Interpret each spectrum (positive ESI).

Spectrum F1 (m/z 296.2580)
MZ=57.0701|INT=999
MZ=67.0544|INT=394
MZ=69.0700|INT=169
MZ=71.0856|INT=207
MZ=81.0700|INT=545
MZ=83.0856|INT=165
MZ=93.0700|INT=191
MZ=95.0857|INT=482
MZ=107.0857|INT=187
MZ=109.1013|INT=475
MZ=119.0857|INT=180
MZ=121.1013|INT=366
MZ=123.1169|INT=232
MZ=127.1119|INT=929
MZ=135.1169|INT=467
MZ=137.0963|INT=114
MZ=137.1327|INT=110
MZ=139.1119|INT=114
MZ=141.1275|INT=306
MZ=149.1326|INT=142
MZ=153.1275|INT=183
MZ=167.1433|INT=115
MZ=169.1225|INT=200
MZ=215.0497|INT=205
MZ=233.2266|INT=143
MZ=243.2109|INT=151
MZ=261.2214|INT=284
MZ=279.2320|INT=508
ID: Composition C18H34NO2+; not identified further. Confidence 0.99. It comes off at 1112 s.
Peaks: 57.0701 = C4H9+; 67.0544 = C5H7+; 69.0700 = C5H9+; 71.0856 = C5H11+; 81.0700 = C6H9+; 83.0856 = C6H11+; 93.0700 = C7H9+; 95.0857 = C7H11+; 107.0857 = C8H11+ (C10H23NO2 lost); 109.1013 = C8H13+ (C10H21NO2 lost); 119.0857 = C9H11+ (C9H23NO2 lost); 121.1013 = C9H13+ (C9H21NO2 lost); 123.1169 = C9H15+ (C9H19NO2 lost); 127.1119 = C8H15O+ (C10H19NO lost); 135.1169 = C10H15+ (C8H19NO2 lost); 137.0963 = C9H13O+ (C9H21NO lost); 137.1327 = C10H17+ (C8H17NO2 lost); 139.1119 = C9H15O+ (C9H19NO lost); 141.1275 = C9H17O+ (C9H17NO lost); 149.1326 = C11H17+ (C7H17NO2 lost); 153.1275 = C10H17O+ (C8H17NO lost); 167.1433 = C11H19O+ (C7H15NO lost); 169.1225 = C10H17O2+ (C8H17N lost); 233.2266 = C17H29+ (CH5NO2 lost); 243.2109 = C18H27+ (2 H2O + NH3 lost); 261.2214 = C18H29O+ (H2O + NH3 lost); 279.2320 = C18H31O2+ (NH3 lost)

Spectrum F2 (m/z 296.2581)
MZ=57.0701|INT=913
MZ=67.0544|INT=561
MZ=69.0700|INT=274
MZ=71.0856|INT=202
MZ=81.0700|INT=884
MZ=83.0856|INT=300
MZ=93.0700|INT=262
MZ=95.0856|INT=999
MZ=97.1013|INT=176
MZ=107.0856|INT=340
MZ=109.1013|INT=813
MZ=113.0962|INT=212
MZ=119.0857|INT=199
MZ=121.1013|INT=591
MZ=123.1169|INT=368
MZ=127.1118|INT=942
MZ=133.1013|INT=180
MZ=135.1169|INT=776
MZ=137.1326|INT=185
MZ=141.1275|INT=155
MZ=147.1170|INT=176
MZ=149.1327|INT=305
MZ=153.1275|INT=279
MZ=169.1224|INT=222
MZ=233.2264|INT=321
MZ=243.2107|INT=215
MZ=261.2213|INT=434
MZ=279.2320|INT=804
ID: Composition C18H34NO2+; not identified further. Confidence 1.00. It comes off at 1101 s.
Peaks: 57.0701 = C4H9+; 67.0544 = C5H7+; 69.0700 = C5H9+; 71.0856 = C5H11+; 81.0700 = C6H9+; 83.0856 = C6H11+; 93.0700 = C7H9+; 95.0856 = C7H11+; 97.1013 = C7H13+ (C11H21NO2 lost); 107.0856 = C8H11+ (C10H23NO2 lost); 109.1013 = C8H13+ (C10H21NO2 lost); 113.0962 = C7H13O+ (C11H21NO lost); 119.0857 = C9H11+ (C9H23NO2 lost); 121.1013 = C9H13+ (C9H21NO2 lost); 123.1169 = C9H15+ (C9H19NO2 lost); 127.1118 = C8H15O+ (C10H19NO lost); 133.1013 = C10H13+ (C8H21NO2 lost); 135.1169 = C10H15+ (C8H19NO2 lost); 137.1326 = C10H17+ (C8H17NO2 lost); 141.1275 = C9H17O+ (C9H17NO lost); 147.1170 = C11H15+ (C7H19NO2 lost); 149.1327 = C11H17+ (C7H17NO2 lost); 153.1275 = C10H17O+ (C8H17NO lost); 169.1224 = C10H17O2+ (C8H17N lost); 233.2264 = C17H29+ (CH5NO2 lost); 243.2107 = C18H27+ (2 H2O + NH3 lost); 261.2213 = C18H29O+ (H2O + NH3 lost); 279.2320 = C18H31O2+ (NH3 lost)

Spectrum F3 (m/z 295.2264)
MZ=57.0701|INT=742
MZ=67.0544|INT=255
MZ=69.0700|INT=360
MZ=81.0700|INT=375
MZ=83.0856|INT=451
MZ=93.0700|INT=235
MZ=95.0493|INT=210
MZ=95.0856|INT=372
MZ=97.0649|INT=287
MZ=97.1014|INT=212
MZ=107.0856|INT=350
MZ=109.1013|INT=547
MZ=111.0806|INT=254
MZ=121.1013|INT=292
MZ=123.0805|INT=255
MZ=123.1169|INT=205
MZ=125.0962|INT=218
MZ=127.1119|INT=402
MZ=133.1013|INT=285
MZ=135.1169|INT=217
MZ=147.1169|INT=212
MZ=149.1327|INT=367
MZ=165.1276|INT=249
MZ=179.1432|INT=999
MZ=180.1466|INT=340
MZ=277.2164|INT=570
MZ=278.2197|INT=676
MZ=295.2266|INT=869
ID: C18H31O3+; most likely C18H30O3 as [M+H]+. No structure assigned. Confidence 1.00. It comes off at 1091 s.
Peaks: 57.0701 = C4H9+; 67.0544 = C5H7+; 69.0700 = C5H9+; 81.0700 = C6H9+; 83.0856 = C6H11+; 93.0700 = C7H9+; 95.0493 = C6H7O+; 95.0856 = C7H11+; 97.0649 = C6H9O+ (C12H22O2 lost); 97.1014 = C7H13+ (C11H18O3 lost); 107.0856 = C8H11+ (C10H20O3 lost); 109.1013 = C8H13+ (C10H18O3 lost); 111.0806 = C7H11O+ (C11H20O2 lost); 121.1013 = C9H13+ (C9H18O3 lost); 123.0805 = C8H11O+ (C10H20O2 lost); 123.1169 = C9H15+ (C9H16O3 lost); 125.0962 = C8H13O+ (C10H18O2 lost); 127.1119 = C8H15O+ (C10H16O2 lost); 133.1013 = C10H13+ (C8H18O3 lost); 135.1169 = C10H15+ (C8H16O3 lost); 147.1169 = C11H15+ (C7H16O3 lost); 149.1327 = C11H17+ (C7H14O3 lost); 165.1276 = C11H17O+ (C7H14O2 lost); 179.1432 = C12H19O+ (C6H12O2 lost); 277.2164 = C18H29O2+ (H2O lost); 295.2266 = C18H31O3+ (precursor)

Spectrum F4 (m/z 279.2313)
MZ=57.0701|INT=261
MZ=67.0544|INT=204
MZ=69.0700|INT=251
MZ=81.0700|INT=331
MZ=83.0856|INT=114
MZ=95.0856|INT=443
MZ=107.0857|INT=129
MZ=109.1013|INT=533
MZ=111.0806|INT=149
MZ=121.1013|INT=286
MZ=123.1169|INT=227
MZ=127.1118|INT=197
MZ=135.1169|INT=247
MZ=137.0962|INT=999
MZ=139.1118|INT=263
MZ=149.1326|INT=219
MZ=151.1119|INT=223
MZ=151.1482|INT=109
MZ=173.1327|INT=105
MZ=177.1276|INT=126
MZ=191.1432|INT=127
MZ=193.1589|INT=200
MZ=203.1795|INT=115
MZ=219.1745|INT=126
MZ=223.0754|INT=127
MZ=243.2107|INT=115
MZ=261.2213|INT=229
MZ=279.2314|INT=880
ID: Composition C18H31O2+; not identified further. Confidence 0.99. It comes off at 1102 s.
Peaks: 57.0701 = C4H9+; 67.0544 = C5H7+; 69.0700 = C5H9+; 81.0700 = C6H9+ (C12H22O2 lost); 83.0856 = C6H11+ (C12H20O2 lost); 95.0856 = C7H11+ (C11H20O2 lost); 107.0857 = C8H11+ (C10H20O2 lost); 109.1013 = C8H13+ (C10H18O2 lost); 111.0806 = C7H11O+ (C11H20O lost); 121.1013 = C9H13+ (C9H18O2 lost); 123.1169 = C9H15+ (C9H16O2 lost); 127.1118 = C8H15O+ (C10H16O lost); 135.1169 = C10H15+ (C8H16O2 lost); 137.0962 = C9H13O+ (C9H18O lost); 139.1118 = C9H15O+ (C9H16O lost); 149.1326 = C11H17+ (C7H14O2 lost); 151.1119 = C10H15O+ (C8H16O lost); 151.1482 = C11H19+ (C7H12O2 lost); 177.1276 = C12H17O+ (C6H14O lost); 191.1432 = C13H19O+ (C5H12O lost); 193.1589 = C13H21O+ (C5H10O lost); 203.1795 = C15H23+ (C3H8O2 lost); 219.1745 = C15H23O+ (C3H8O lost); 243.2107 = C18H27+ (2 H2O lost); 261.2213 = C18H29O+ (H2O lost); 279.2314 = C18H31O2+ (precursor)

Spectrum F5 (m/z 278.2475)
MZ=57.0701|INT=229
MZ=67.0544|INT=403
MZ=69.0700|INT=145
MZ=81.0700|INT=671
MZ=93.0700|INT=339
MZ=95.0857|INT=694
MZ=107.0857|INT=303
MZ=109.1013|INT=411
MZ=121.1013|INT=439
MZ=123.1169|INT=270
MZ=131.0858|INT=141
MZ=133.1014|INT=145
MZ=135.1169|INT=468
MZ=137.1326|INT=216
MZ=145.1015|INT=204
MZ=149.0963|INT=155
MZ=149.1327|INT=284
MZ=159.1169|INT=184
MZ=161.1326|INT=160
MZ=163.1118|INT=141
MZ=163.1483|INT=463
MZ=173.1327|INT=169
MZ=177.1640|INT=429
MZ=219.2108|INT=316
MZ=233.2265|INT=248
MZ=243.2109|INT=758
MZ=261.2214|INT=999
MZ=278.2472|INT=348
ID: Composition C18H32NO+; not identified further. Confidence 0.96. It comes off at 1110 s.
Peaks: 57.0701 = C4H9+; 67.0544 = C5H7+; 69.0700 = C5H9+; 81.0700 = C6H9+ (C12H23NO lost); 93.0700 = C7H9+ (C11H23NO lost); 95.0857 = C7H11+ (C11H21NO lost); 107.0857 = C8H11+ (C10H21NO lost); 109.1013 = C8H13+ (C10H19NO lost); 121.1013 = C9H13+ (C9H19NO lost); 123.1169 = C9H15+ (C9H17NO lost); 131.0858 = C10H11+ (C8H21NO lost); 133.1014 = C10H13+ (C8H19NO lost); 135.1169 = C10H15+ (C8H17NO lost); 137.1326 = C10H17+ (C8H15NO lost); 145.1015 = C11H13+ (C7H19NO lost); 149.0963 = C10H13O+ (C8H19N lost); 149.1327 = C11H17+ (C7H15NO lost); 161.1326 = C12H17+ (C6H15NO lost); 163.1118 = C11H15O+ (C7H17N lost); 163.1483 = C12H19+ (C6H13NO lost); 177.1640 = C13H21+ (C5H11NO lost); 219.2108 = C16H27+ (C2H5NO lost); 233.2265 = C17H29+ (CH3NO lost); 243.2109 = C18H27+ (H2O + NH3 lost); 261.2214 = C18H29O+ (NH3 lost); 278.2472 = C18H32NO+ (precursor)

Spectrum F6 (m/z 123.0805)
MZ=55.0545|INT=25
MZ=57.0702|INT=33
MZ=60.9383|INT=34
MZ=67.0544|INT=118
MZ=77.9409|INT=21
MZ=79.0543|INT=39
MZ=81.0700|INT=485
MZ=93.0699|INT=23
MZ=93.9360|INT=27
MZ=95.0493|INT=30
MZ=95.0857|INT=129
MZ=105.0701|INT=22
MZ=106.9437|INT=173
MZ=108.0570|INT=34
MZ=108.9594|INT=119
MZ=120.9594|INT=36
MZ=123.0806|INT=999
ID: C8H11O+; most likely C8H10O as [M+H]+. No structure assigned. Class: Phenols. Confidence 0.95. It comes off at 1092 s.
Peaks: 55.0545 = C4H7+ (C4H4O lost); 57.0702 = C4H9+ (C4H2O lost); 67.0544 = C5H7+ (C3H4O lost); 79.0543 = C6H7+ (C2H4O lost); 81.0700 = C6H9+ (C2H2O lost); 93.0699 = C7H9+ (CH2O lost); 95.0493 = C6H7O+ (C2H4 lost); 95.0857 = C7H11+ (CO lost); 105.0701 = C8H9+ (H2O lost); 123.0806 = C8H11O+ (precursor)
Candidates for C8H10O [M+H]+, with the chance of each: 3,4-Xylenol, Cc1ccc(O)cc1C (0.06); 2-Methylbenzyl alcohol, Cc1ccccc1CO (0.04); 2,4-dimethylphenol, Cc1ccc(O)c(C)c1 (0.04); 4-Ethylphenol, CCc1ccc(O)cc1 (0.04); 2,6-Xylenol, Cc1cccc(C)c1O (0.04); other (0.78)

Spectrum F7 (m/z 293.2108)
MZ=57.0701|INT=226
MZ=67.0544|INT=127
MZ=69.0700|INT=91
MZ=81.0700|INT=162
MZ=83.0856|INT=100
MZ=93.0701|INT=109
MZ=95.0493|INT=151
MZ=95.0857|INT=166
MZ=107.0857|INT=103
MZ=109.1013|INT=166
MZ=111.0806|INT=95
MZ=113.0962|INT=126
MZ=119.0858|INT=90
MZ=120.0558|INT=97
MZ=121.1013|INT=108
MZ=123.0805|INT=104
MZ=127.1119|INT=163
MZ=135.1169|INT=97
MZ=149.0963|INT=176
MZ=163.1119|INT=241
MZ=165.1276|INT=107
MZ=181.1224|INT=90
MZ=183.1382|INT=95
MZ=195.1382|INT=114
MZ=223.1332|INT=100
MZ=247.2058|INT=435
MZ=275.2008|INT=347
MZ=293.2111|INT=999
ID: Composition C18H29O3+; not identified further. Confidence 1.00. It comes off at 1095 s.
Peaks: 57.0701 = C4H9+; 67.0544 = C5H7+; 69.0700 = C5H9+; 81.0700 = C6H9+; 83.0856 = C6H11+; 93.0701 = C7H9+; 95.0493 = C6H7O+ (C12H22O2 lost); 95.0857 = C7H11+ (C11H18O3 lost); 107.0857 = C8H11+ (C10H18O3 lost); 109.1013 = C8H13+ (C10H16O3 lost); 111.0806 = C7H11O+ (C11H18O2 lost); 113.0962 = C7H13O+ (C11H16O2 lost); 119.0858 = C9H11+ (C9H18O3 lost); 121.1013 = C9H13+ (C9H16O3 lost); 123.0805 = C8H11O+ (C10H18O2 lost); 127.1119 = C8H15O+ (C10H14O2 lost); 135.1169 = C10H15+ (C8H14O3 lost); 149.0963 = C10H13O+ (C8H16O2 lost); 163.1119 = C11H15O+ (C7H14O2 lost); 165.1276 = C11H17O+ (C7H12O2 lost); 181.1224 = C11H17O2+ (C7H12O lost); 183.1382 = C11H19O2+ (C7H10O lost); 195.1382 = C12H19O2+ (C6H10O lost); 223.1332 = C13H19O3+ (C5H10 lost); 247.2058 = C17H27O+ (CH2O2 lost); 275.2008 = C18H27O2+ (H2O lost); 293.2111 = C18H29O3+ (precursor)

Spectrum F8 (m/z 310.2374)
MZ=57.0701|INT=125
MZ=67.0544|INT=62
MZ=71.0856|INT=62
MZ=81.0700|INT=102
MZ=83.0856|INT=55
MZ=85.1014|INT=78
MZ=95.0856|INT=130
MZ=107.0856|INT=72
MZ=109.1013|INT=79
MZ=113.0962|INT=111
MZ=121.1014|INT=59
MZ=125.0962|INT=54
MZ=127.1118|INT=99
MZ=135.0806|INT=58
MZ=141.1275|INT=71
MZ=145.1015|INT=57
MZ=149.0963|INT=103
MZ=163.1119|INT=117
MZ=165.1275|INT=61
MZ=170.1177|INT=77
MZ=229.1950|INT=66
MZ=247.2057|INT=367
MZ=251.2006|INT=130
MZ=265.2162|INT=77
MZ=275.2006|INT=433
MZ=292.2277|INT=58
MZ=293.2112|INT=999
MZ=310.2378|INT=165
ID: Composition C18H32NO3+; not identified further. Confidence 1.00. It comes off at 1106 s.
Peaks: 57.0701 = C4H9+; 67.0544 = C5H7+; 71.0856 = C5H11+; 81.0700 = C6H9+; 83.0856 = C6H11+; 85.1014 = C6H13+; 95.0856 = C7H11+; 107.0856 = C8H11+; 109.1013 = C8H13+; 113.0962 = C7H13O+ (C11H19NO2 lost); 121.1014 = C9H13+ (C9H19NO3 lost); 125.0962 = C8H13O+ (C10H19NO2 lost); 127.1118 = C8H15O+ (C10H17NO2 lost); 135.0806 = C9H11O+ (C9H21NO2 lost); 141.1275 = C9H17O+ (C9H15NO2 lost); 145.1015 = C11H13+ (C7H19NO3 lost); 149.0963 = C10H13O+ (C8H19NO2 lost); 163.1119 = C11H15O+ (C7H17NO2 lost); 165.1275 = C11H17O+ (C7H15NO2 lost); 170.1177 = C9H16NO2+ (C9H16O lost); 229.1950 = C17H25+ (CH7NO3 lost); 247.2057 = C17H27O+ (CH5NO2 lost); 251.2006 = C16H27O2+ (C2H5NO lost); 265.2162 = C17H29O2+ (CH3NO lost); 275.2006 = C18H27O2+ (H2O + NH3 lost); 292.2277 = C18H30NO2+ (H2O lost); 293.2112 = C18H29O3+ (NH3 lost); 310.2378 = C18H32NO3+ (precursor)

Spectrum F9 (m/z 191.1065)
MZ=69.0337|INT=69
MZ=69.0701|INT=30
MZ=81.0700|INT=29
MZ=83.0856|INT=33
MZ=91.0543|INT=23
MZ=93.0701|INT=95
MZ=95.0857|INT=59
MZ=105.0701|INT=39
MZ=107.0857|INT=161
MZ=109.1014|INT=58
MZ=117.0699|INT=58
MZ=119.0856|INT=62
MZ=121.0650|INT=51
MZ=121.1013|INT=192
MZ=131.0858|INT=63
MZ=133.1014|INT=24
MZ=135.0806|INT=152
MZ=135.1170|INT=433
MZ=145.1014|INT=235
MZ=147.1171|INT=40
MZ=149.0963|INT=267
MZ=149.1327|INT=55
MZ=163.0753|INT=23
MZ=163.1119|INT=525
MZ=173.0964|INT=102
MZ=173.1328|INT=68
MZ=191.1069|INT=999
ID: Composition C12H15O2+; not identified further. Confidence 1.00. It comes off at 1095 s.
Peaks: 69.0337 = C4H5O+ (C8H10O lost); 69.0701 = C5H9+ (C7H6O2 lost); 81.0700 = C6H9+ (C6H6O2 lost); 83.0856 = C6H11+ (C6H4O2 lost); 91.0543 = C7H7+ (C5H8O2 lost); 93.0701 = C7H9+ (C5H6O2 lost); 95.0857 = C7H11+ (C5H4O2 lost); 105.0701 = C8H9+ (C4H6O2 lost); 107.0857 = C8H11+ (C4H4O2 lost); 109.1014 = C8H13+ (C4H2O2 lost); 117.0699 = C9H9+ (C3H6O2 lost); 119.0856 = C9H11+ (C3H4O2 lost); 121.0650 = C8H9O+ (C4H6O lost); 121.1013 = C9H13+ (C3H2O2 lost); 131.0858 = C10H11+ (C2H4O2 lost); 133.1014 = C10H13+ (C2H2O2 lost); 135.0806 = C9H11O+ (C3H4O lost); 135.1170 = C10H15+ (C2O2 lost); 145.1014 = C11H13+ (CH2O2 lost); 147.1171 = C11H15+ (CO2 lost); 149.0963 = C10H13O+ (C2H2O lost); 163.0753 = C10H11O2+ (C2H4 lost); 163.1119 = C11H15O+ (CO lost); 173.0964 = C12H13O+ (H2O lost); 191.1069 = C12H15O2+ (precursor)

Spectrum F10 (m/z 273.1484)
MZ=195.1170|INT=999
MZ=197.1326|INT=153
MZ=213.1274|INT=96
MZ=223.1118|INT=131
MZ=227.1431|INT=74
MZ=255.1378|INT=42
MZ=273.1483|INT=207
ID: Composition C17H21O3+; not identified further. Confidence 1.00. It comes off at 1109 s.
Peaks: 195.1170 = C15H15+ (C2H6O3 lost); 197.1326 = C15H17+ (C2H4O3 lost); 213.1274 = C15H17O+ (C2H4O2 lost); 223.1118 = C16H15O+ (CH6O2 lost); 227.1431 = C16H19O+ (CH2O2 lost); 255.1378 = C17H19O2+ (H2O lost); 273.1483 = C17H21O3+ (precursor)

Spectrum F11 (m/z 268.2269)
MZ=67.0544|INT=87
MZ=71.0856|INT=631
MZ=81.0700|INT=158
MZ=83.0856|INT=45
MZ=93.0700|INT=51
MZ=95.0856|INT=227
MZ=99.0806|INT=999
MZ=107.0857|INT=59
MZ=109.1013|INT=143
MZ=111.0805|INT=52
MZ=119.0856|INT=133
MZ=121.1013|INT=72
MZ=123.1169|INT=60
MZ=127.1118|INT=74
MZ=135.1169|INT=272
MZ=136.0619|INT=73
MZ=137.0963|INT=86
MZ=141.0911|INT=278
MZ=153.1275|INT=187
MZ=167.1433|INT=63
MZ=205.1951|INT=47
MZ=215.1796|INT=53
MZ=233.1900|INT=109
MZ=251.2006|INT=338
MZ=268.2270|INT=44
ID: Composition C16H30NO2+; not identified further. Confidence 0.96. It comes off at 1099 s.
Peaks: 67.0544 = C5H7+; 71.0856 = C5H11+ (C11H19NO2 lost); 81.0700 = C6H9+ (C10H21NO2 lost); 83.0856 = C6H11+ (C10H19NO2 lost); 93.0700 = C7H9+ (C9H21NO2 lost); 95.0856 = C7H11+ (C9H19NO2 lost); 99.0806 = C6H11O+ (C10H19NO lost); 107.0857 = C8H11+ (C8H19NO2 lost); 109.1013 = C8H13+ (C8H17NO2 lost); 111.0805 = C7H11O+ (C9H19NO lost); 119.0856 = C9H11+ (C7H19NO2 lost); 121.1013 = C9H13+ (C7H17NO2 lost); 123.1169 = C9H15+ (C7H15NO2 lost); 127.1118 = C8H15O+ (C8H15NO lost); 135.1169 = C10H15+ (C6H15NO2 lost); 137.0963 = C9H13O+ (C7H17NO lost); 141.0911 = C8H13O2+ (C8H17N lost); 153.1275 = C10H17O+ (C6H13NO lost); 167.1433 = C11H19O+ (C5H11NO lost); 205.1951 = C15H25+ (CH5NO2 lost); 215.1796 = C16H23+ (2 H2O + NH3 lost); 233.1900 = C16H25O+ (H2O + NH3 lost); 251.2006 = C16H27O2+ (NH3 lost); 268.2270 = C16H30NO2+ (precursor)

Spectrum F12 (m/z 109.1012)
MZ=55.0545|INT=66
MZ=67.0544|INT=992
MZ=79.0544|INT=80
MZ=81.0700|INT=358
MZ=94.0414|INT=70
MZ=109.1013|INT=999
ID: Composition C8H13+; not identified further. Confidence 1.00. It comes off at 1098 s.
Peaks: 55.0545 = C4H7+ (C4H6 lost); 67.0544 = C5H7+ (C3H6 lost); 79.0544 = C6H7+ (C2H6 lost); 81.0700 = C6H9+ (C2H4 lost); 109.1013 = C8H13+ (precursor)

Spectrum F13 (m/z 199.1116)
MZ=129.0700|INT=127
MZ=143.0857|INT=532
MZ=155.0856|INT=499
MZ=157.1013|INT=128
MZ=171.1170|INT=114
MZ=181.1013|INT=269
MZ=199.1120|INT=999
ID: Composition C14H15O+; not identified further. Confidence 1.00. It comes off at 1115 s.
Peaks: 129.0700 = C10H9+ (C4H6O lost); 143.0857 = C11H11+ (C3H4O lost); 155.0856 = C12H11+ (C2H4O lost); 157.1013 = C12H13+ (C2H2O lost); 171.1170 = C13H15+ (CO lost); 181.1013 = C14H13+ (H2O lost); 199.1120 = C14H15O+ (precursor)

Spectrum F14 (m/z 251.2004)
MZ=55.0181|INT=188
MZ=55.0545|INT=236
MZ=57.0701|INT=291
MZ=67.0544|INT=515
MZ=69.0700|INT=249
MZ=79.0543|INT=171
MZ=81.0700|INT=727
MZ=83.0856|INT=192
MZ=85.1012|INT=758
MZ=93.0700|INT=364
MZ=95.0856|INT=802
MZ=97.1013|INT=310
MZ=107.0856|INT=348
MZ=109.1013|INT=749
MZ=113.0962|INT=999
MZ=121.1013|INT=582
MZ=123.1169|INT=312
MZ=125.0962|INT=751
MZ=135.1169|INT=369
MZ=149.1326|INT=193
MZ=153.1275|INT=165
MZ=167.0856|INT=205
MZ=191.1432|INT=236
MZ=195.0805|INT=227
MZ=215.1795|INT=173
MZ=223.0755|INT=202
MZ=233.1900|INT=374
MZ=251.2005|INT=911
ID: Composition C16H27O2+; not identified further. Confidence 1.00. It comes off at 1106 s.
Peaks: 55.0181 = C3H3O+ (C13H24O lost); 55.0545 = C4H7+ (C12H20O2 lost); 57.0701 = C4H9+ (C12H18O2 lost); 67.0544 = C5H7+ (C11H20O2 lost); 69.0700 = C5H9+ (C11H18O2 lost); 79.0543 = C6H7+ (C10H20O2 lost); 81.0700 = C6H9+ (C10H18O2 lost); 83.0856 = C6H11+ (C10H16O2 lost); 85.1012 = C6H13+ (C10H14O2 lost); 93.0700 = C7H9+ (C9H18O2 lost); 95.0856 = C7H11+ (C9H16O2 lost); 97.1013 = C7H13+ (C9H14O2 lost); 107.0856 = C8H11+ (C8H16O2 lost); 109.1013 = C8H13+ (C8H14O2 lost); 113.0962 = C7H13O+ (C9H14O lost); 121.1013 = C9H13+ (C7H14O2 lost); 123.1169 = C9H15+ (C7H12O2 lost); 125.0962 = C8H13O+ (C8H14O lost); 135.1169 = C10H15+ (C6H12O2 lost); 149.1326 = C11H17+ (C5H10O2 lost); 153.1275 = C10H17O+ (C6H10O lost); 191.1432 = C13H19O+ (C3H8O lost); 215.1795 = C16H23+ (2 H2O lost); 233.1900 = C16H25O+ (H2O lost); 251.2005 = C16H27O2+ (precursor)

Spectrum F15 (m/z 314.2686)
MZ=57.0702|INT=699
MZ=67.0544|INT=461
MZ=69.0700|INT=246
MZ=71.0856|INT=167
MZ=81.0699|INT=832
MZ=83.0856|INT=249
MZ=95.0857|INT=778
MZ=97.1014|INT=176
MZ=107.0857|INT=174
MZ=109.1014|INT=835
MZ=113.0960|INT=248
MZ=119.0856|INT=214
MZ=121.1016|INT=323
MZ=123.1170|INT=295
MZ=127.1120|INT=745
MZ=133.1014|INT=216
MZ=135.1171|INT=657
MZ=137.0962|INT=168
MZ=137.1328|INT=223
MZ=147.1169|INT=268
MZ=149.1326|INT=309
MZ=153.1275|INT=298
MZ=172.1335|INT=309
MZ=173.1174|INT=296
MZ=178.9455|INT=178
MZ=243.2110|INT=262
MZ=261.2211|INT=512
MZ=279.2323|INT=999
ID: Composition C18H36NO3+; not identified further. Confidence 1.00. It comes off at 1105 s.
Peaks: 57.0702 = C4H9+; 67.0544 = C5H7+; 69.0700 = C5H9+; 71.0856 = C5H11+; 81.0699 = C6H9+; 83.0856 = C6H11+; 95.0857 = C7H11+; 97.1014 = C7H13+; 107.0857 = C8H11+; 109.1014 = C8H13+; 113.0960 = C7H13O+; 119.0856 = C9H11+ (C9H25NO3 lost); 121.1016 = C9H13+ (C9H23NO3 lost); 123.1170 = C9H15+ (C9H21NO3 lost); 127.1120 = C8H15O+ (C10H21NO2 lost); 133.1014 = C10H13+ (C8H23NO3 lost); 135.1171 = C10H15+ (C8H21NO3 lost); 137.0962 = C9H13O+ (C9H23NO2 lost); 137.1328 = C10H17+ (C8H19NO3 lost); 147.1169 = C11H15+ (C7H21NO3 lost); 149.1326 = C11H17+ (C7H19NO3 lost); 153.1275 = C10H17O+ (C8H19NO2 lost); 172.1335 = C9H18NO2+ (C9H18O lost); 173.1174 = C9H17O3+ (C9H19N lost); 243.2110 = C18H27+ (H9NO3 lost); 261.2211 = C18H29O+ (2 H2O + NH3 lost); 279.2323 = C18H31O2+ (H2O + NH3 lost)

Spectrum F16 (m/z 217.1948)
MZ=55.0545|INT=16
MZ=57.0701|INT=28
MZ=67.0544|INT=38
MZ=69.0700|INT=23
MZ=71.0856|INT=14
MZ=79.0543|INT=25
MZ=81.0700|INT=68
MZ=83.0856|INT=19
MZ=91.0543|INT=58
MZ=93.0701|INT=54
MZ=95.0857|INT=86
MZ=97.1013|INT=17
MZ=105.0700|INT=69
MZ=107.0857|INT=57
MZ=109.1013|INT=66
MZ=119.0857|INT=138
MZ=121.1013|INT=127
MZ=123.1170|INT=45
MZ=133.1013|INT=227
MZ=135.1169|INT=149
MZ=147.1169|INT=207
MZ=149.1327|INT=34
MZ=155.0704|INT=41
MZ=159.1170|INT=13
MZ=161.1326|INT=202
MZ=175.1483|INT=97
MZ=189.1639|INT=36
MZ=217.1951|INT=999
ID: Composition C16H25+; not identified further. Confidence 1.00. It comes off at 1115 s.
Peaks: 55.0545 = C4H7+ (C12H18 lost); 57.0701 = C4H9+ (C12H16 lost); 67.0544 = C5H7+ (C11H18 lost); 69.0700 = C5H9+ (C11H16 lost); 71.0856 = C5H11+ (C11H14 lost); 79.0543 = C6H7+ (C10H18 lost); 81.0700 = C6H9+ (C10H16 lost); 83.0856 = C6H11+ (C10H14 lost); 91.0543 = C7H7+ (C9H18 lost); 93.0701 = C7H9+ (C9H16 lost); 95.0857 = C7H11+ (C9H14 lost); 97.1013 = C7H13+ (C9H12 lost); 105.0700 = C8H9+ (C8H16 lost); 107.0857 = C8H11+ (C8H14 lost); 109.1013 = C8H13+ (C8H12 lost); 119.0857 = C9H11+ (C7H14 lost); 121.1013 = C9H13+ (C7H12 lost); 123.1170 = C9H15+ (C7H10 lost); 133.1013 = C10H13+ (C6H12 lost); 135.1169 = C10H15+ (C6H10 lost); 147.1169 = C11H15+ (C5H10 lost); 149.1327 = C11H17+ (C5H8 lost); 159.1170 = C12H15+ (C4H10 lost); 161.1326 = C12H17+ (C4H8 lost); 175.1483 = C13H19+ (C3H6 lost); 189.1639 = C14H21+ (C2H4 lost); 217.1951 = C16H25+ (precursor)

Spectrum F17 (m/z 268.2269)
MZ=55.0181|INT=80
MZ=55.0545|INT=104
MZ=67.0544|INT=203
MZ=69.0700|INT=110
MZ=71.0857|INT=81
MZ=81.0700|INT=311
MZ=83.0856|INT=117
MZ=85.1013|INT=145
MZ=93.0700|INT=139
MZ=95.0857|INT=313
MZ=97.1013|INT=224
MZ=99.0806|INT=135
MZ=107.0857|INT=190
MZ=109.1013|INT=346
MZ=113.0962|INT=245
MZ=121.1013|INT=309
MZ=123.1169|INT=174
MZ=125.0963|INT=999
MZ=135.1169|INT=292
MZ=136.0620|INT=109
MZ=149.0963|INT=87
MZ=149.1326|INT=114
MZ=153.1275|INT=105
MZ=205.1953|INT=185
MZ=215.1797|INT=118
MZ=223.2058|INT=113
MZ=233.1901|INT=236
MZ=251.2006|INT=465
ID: Composition C16H30NO2+; not identified further. Confidence 0.96. It comes off at 1110 s.
Peaks: 55.0181 = C3H3O+; 55.0545 = C4H7+; 67.0544 = C5H7+; 69.0700 = C5H9+ (C11H21NO2 lost); 71.0857 = C5H11+ (C11H19NO2 lost); 81.0700 = C6H9+ (C10H21NO2 lost); 83.0856 = C6H11+ (C10H19NO2 lost); 85.1013 = C6H13+ (C10H17NO2 lost); 93.0700 = C7H9+ (C9H21NO2 lost); 95.0857 = C7H11+ (C9H19NO2 lost); 97.1013 = C7H13+ (C9H17NO2 lost); 99.0806 = C6H11O+ (C10H19NO lost); 107.0857 = C8H11+ (C8H19NO2 lost); 109.1013 = C8H13+ (C8H17NO2 lost); 113.0962 = C7H13O+ (C9H17NO lost); 121.1013 = C9H13+ (C7H17NO2 lost); 123.1169 = C9H15+ (C7H15NO2 lost); 125.0963 = C8H13O+ (C8H17NO lost); 135.1169 = C10H15+ (C6H15NO2 lost); 149.1326 = C11H17+ (C5H13NO2 lost); 153.1275 = C10H17O+ (C6H13NO lost); 205.1953 = C15H25+ (CH5NO2 lost); 215.1797 = C16H23+ (2 H2O + NH3 lost); 223.2058 = C15H27O+ (CH3NO lost); 233.1901 = C16H25O+ (H2O + NH3 lost); 251.2006 = C16H27O2+ (NH3 lost)

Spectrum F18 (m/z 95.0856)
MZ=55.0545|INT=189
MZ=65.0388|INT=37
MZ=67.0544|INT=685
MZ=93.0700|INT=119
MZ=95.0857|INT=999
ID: Composition C7H11+; not identified further. Confidence 1.00. It comes off at 1103 s.
Peaks: 55.0545 = C4H7+ (C3H4 lost); 65.0388 = C5H5+ (C2H6 lost); 67.0544 = C5H7+ (C2H4 lost); 95.0857 = C7H11+ (precursor)

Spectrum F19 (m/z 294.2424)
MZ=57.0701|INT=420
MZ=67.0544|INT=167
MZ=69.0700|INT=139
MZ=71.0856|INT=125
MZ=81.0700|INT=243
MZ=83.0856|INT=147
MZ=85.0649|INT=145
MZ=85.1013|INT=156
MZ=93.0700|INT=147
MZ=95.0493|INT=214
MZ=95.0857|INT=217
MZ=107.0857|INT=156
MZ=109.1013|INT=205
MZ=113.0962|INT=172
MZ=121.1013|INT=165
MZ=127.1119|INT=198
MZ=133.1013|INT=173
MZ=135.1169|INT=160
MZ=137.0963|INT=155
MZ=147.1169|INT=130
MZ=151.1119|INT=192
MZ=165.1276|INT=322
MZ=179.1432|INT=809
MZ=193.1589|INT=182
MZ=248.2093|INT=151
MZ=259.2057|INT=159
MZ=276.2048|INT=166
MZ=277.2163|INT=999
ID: Composition C18H32NO2+; not identified further. Confidence 1.00. It comes off at 1100 s.
Peaks: 57.0701 = C4H9+; 67.0544 = C5H7+; 69.0700 = C5H9+; 71.0856 = C5H11+; 81.0700 = C6H9+; 83.0856 = C6H11+; 85.0649 = C5H9O+; 85.1013 = C6H13+; 93.0700 = C7H9+; 95.0493 = C6H7O+ (C12H25NO lost); 95.0857 = C7H11+ (C11H21NO2 lost); 107.0857 = C8H11+ (C10H21NO2 lost); 109.1013 = C8H13+ (C10H19NO2 lost); 113.0962 = C7H13O+ (C11H19NO lost); 121.1013 = C9H13+ (C9H19NO2 lost); 127.1119 = C8H15O+ (C10H17NO lost); 133.1013 = C10H13+ (C8H19NO2 lost); 135.1169 = C10H15+ (C8H17NO2 lost); 137.0963 = C9H13O+ (C9H19NO lost); 147.1169 = C11H15+ (C7H17NO2 lost); 151.1119 = C10H15O+ (C8H17NO lost); 165.1276 = C11H17O+ (C7H15NO lost); 179.1432 = C12H19O+ (C6H13NO lost); 193.1589 = C13H21O+ (C5H11NO lost); 259.2057 = C18H27O+ (H2O + NH3 lost); 277.2163 = C18H29O2+ (NH3 lost)

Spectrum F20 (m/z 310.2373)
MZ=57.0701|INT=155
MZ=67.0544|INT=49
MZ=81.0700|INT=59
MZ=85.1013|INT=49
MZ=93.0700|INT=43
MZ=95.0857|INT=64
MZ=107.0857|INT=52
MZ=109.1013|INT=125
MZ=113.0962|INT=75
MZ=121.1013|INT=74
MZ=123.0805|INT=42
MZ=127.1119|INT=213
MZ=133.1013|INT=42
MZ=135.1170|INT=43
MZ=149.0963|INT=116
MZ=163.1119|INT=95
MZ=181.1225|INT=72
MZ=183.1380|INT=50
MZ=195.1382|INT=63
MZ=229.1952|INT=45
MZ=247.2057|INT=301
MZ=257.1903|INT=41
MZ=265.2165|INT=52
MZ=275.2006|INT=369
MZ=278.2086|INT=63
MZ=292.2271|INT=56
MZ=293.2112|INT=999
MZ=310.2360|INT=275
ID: Composition C18H32NO3+; not identified further. Confidence 1.00. It comes off at 1095 s.
Peaks: 57.0701 = C4H9+; 67.0544 = C5H7+; 81.0700 = C6H9+; 85.1013 = C6H13+; 93.0700 = C7H9+; 95.0857 = C7H11+; 107.0857 = C8H11+; 109.1013 = C8H13+; 113.0962 = C7H13O+ (C11H19NO2 lost); 121.1013 = C9H13+ (C9H19NO3 lost); 123.0805 = C8H11O+ (C10H21NO2 lost); 127.1119 = C8H15O+ (C10H17NO2 lost); 133.1013 = C10H13+ (C8H19NO3 lost); 135.1170 = C10H15+ (C8H17NO3 lost); 149.0963 = C10H13O+ (C8H19NO2 lost); 163.1119 = C11H15O+ (C7H17NO2 lost); 181.1225 = C11H17O2+ (C7H15NO lost); 183.1380 = C11H19O2+ (C7H13NO lost); 195.1382 = C12H19O2+ (C6H13NO lost); 229.1952 = C17H25+ (CH7NO3 lost); 247.2057 = C17H27O+ (CH5NO2 lost); 257.1903 = C18H25O+ (2 H2O + NH3 lost); 265.2165 = C17H29O2+ (CH3NO lost); 275.2006 = C18H27O2+ (H2O + NH3 lost); 292.2271 = C18H30NO2+ (H2O lost); 293.2112 = C18H29O3+ (NH3 lost); 310.2360 = C18H32NO3+ (precursor)

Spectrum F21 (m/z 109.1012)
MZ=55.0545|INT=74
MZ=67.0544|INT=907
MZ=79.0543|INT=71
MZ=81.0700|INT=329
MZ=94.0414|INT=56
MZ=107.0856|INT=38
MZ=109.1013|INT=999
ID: Composition C8H13+; not identified further. Confidence 1.00. It comes off at 1115 s.
Peaks: 55.0545 = C4H7+ (C4H6 lost); 67.0544 = C5H7+ (C3H6 lost); 79.0543 = C6H7+ (C2H6 lost); 81.0700 = C6H9+ (C2H4 lost); 109.1013 = C8H13+ (precursor)

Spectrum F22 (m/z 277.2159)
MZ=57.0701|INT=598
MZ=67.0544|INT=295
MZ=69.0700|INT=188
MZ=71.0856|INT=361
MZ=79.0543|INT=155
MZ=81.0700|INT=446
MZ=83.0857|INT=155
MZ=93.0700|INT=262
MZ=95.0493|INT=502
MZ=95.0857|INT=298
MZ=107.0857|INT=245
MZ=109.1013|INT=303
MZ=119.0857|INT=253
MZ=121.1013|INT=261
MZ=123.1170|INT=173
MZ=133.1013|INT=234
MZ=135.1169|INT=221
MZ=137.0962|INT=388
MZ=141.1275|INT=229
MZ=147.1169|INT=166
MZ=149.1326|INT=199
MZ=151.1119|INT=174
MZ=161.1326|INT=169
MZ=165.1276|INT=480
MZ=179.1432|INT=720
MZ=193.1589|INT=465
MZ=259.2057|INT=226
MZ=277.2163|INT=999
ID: Composition C18H29O2+; not identified further. Confidence 1.00. It comes off at 1103 s.
Peaks: 57.0701 = C4H9+; 67.0544 = C5H7+; 69.0700 = C5H9+; 71.0856 = C5H11+; 79.0543 = C6H7+ (C12H22O2 lost); 81.0700 = C6H9+ (C12H20O2 lost); 83.0857 = C6H11+ (C12H18O2 lost); 93.0700 = C7H9+ (C11H20O2 lost); 95.0493 = C6H7O+ (C12H22O lost); 95.0857 = C7H11+ (C11H18O2 lost); 107.0857 = C8H11+ (C10H18O2 lost); 109.1013 = C8H13+ (C10H16O2 lost); 119.0857 = C9H11+ (C9H18O2 lost); 121.1013 = C9H13+ (C9H16O2 lost); 123.1170 = C9H15+ (C9H14O2 lost); 133.1013 = C10H13+ (C8H16O2 lost); 135.1169 = C10H15+ (C8H14O2 lost); 137.0962 = C9H13O+ (C9H16O lost); 141.1275 = C9H17O+ (C9H12O lost); 147.1169 = C11H15+ (C7H14O2 lost); 149.1326 = C11H17+ (C7H12O2 lost); 151.1119 = C10H15O+ (C8H14O lost); 161.1326 = C12H17+ (C6H12O2 lost); 165.1276 = C11H17O+ (C7H12O lost); 179.1432 = C12H19O+ (C6H10O lost); 193.1589 = C13H21O+ (C5H8O lost); 259.2057 = C18H27O+ (H2O lost); 277.2163 = C18H29O2+ (precursor)

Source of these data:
Mass spectrometer: Q Exactive HF
Study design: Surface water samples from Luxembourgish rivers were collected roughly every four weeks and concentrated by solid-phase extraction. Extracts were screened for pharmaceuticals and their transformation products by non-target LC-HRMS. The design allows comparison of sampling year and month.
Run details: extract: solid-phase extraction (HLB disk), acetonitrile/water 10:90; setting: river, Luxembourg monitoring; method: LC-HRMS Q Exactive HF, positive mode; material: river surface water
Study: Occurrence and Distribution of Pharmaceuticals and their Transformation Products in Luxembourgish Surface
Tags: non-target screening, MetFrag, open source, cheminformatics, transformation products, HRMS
